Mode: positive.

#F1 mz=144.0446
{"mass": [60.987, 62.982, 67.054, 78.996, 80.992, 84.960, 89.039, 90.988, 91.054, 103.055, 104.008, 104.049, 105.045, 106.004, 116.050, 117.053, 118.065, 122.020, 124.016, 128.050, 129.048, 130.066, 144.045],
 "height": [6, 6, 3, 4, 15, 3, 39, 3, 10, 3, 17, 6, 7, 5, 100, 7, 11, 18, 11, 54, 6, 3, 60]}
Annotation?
Assigned ions: 116.050 C8H6N+, 89.039 C7H5+. The ion is C9H6NO+. RT 579 s.
Candidates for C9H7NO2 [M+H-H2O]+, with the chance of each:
- Indole-3-carboxylic acid, O=C(O)c1c[nH]c2ccccc12: 13%
- not listed: 87%

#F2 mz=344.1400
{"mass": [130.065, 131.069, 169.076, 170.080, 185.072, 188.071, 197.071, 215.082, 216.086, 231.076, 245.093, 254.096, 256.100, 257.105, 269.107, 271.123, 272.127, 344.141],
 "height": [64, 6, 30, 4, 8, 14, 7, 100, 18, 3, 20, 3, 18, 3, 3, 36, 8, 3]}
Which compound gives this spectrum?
Assigned ions: 215.082 C12H11N2O2+, 130.065 C9H8N+. Ion C21H18N3O2+, likely [M+H]+ of C21H17N3O2; structure open. RT 566 s.
Candidates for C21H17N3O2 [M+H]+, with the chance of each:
- O=C(O)C1Cc2c([nH]c3ccccc23)C(c2ccnc3ccccc23)N1: 30%
- O=C(O)C1Cc2c([nH]c3ccccc23)C(c2ccc3ccccc3n2)N1: 12%
- O=C(O)C1Cc2c([nH]c3ccccc23)C(c2cccc3cccnc23)N1: 8%
- not listed: 50%

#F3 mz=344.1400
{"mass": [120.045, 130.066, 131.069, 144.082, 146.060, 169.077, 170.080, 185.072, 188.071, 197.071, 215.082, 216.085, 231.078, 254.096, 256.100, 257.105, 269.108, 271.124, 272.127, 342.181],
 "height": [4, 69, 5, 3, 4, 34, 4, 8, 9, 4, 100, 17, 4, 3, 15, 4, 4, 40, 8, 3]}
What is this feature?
Main product ions: 271.124 C19H15N2+, 215.082 C12H11N2O2+, 130.066 C9H8N+. Ion C21H18N3O2+, likely [M+H]+ of C21H17N3O2; structure open. RT 572 s.
Candidates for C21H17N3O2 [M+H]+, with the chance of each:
- O=C(O)C1Cc2c([nH]c3ccccc23)C(c2ccnc3ccccc23)N1: 30%
- O=C(O)C1Cc2c([nH]c3ccccc23)C(c2ccc3ccccc3n2)N1: 12%
- O=C(O)C1Cc2c([nH]c3ccccc23)C(c2cccc3cccnc23)N1: 8%
- not listed: 50%

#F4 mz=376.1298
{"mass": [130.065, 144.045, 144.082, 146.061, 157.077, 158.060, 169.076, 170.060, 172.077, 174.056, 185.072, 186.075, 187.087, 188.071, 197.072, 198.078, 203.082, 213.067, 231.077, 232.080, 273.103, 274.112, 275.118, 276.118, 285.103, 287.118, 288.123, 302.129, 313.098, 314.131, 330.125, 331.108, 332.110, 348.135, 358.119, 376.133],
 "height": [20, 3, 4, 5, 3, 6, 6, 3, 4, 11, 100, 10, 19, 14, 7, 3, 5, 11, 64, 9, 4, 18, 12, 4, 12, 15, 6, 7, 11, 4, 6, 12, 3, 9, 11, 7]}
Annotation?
Peaks explained: 287.118 C19H15N2O+, 231.077 C12H11N2O3+, 188.071 C11H10NO2+, 187.087 C11H11N2O+, 185.072 C11H9N2O+, 130.065 C9H8N+. Ion C21H18N3O4+, likely [M+H]+ of C21H17N3O4; structure open. RT 560 s.

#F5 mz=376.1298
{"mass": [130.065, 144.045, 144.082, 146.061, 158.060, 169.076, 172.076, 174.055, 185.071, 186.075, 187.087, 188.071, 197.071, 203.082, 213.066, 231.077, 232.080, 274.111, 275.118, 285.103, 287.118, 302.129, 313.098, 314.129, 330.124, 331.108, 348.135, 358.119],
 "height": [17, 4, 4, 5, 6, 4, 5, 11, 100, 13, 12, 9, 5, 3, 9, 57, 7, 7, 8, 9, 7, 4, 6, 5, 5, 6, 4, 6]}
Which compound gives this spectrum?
Main product ions: 231.077 C12H11N2O3+, 187.087 C11H11N2O+, 185.071 C11H9N2O+, 130.065 C9H8N+. Ion C21H18N3O4+, likely [M+H]+ of C21H17N3O4; structure open. RT 561 s.

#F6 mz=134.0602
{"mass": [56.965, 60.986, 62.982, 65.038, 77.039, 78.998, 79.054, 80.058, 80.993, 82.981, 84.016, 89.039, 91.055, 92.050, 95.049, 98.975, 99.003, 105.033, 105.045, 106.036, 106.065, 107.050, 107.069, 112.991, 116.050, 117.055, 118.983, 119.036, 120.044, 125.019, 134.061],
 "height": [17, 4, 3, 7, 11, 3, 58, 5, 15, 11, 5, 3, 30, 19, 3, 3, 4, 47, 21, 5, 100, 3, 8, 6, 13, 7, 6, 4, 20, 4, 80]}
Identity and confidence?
Assigned ions: 106.065 C7H8N+, 105.033 C7H5O+, 91.055 C7H7+, 79.054 C6H7+. Ion C8H8NO+, likely [M+H]+ of C8H7NO; structure open. RT 565 s.
Candidates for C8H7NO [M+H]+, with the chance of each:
- 2-Oxindole, O=C1Cc2ccccc2N1: 26%
- indolin-3-one, O=C1CNc2ccccc21: 8%
- not listed: 66%

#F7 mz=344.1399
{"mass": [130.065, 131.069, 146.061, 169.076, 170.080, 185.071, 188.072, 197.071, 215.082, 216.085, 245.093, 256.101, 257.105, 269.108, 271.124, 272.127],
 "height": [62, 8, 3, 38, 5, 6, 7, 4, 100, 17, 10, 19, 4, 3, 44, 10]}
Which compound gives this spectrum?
Fragments: 271.124 C19H15N2+, 215.082 C12H11N2O2+, 188.072 C11H10NO2+, 185.071 C11H9N2O+, 169.076 C11H9N2+, 130.065 C9H8N+. Ion C21H18N3O2+, likely [M+H]+ of C21H17N3O2; structure open. RT 567 s.
Candidates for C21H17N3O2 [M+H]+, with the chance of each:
- O=C(O)C1Cc2c([nH]c3ccccc23)C(c2ccnc3ccccc23)N1: 30%
- O=C(O)C1Cc2c([nH]c3ccccc23)C(c2ccc3ccccc3n2)N1: 12%
- O=C(O)C1Cc2c([nH]c3ccccc23)C(c2cccc3cccnc23)N1: 8%
- not listed: 50%

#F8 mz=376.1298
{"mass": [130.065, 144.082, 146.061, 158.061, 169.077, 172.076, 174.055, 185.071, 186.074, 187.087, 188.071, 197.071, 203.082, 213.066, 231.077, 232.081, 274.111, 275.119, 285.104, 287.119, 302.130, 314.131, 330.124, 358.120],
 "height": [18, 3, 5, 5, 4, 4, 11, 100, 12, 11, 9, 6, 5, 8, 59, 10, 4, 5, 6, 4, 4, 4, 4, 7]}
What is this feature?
Main product ions: 231.077 C12H11N2O3+, 185.071 C11H9N2O+, 130.065 C9H8N+. Ion C21H18N3O4+, likely [M+H]+ of C21H17N3O4; structure open. RT 563 s.

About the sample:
Mass spectrometer: maXis
Preparation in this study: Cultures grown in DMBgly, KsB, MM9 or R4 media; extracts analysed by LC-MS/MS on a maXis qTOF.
Run type: medium control
Medium: DMBgly
Study: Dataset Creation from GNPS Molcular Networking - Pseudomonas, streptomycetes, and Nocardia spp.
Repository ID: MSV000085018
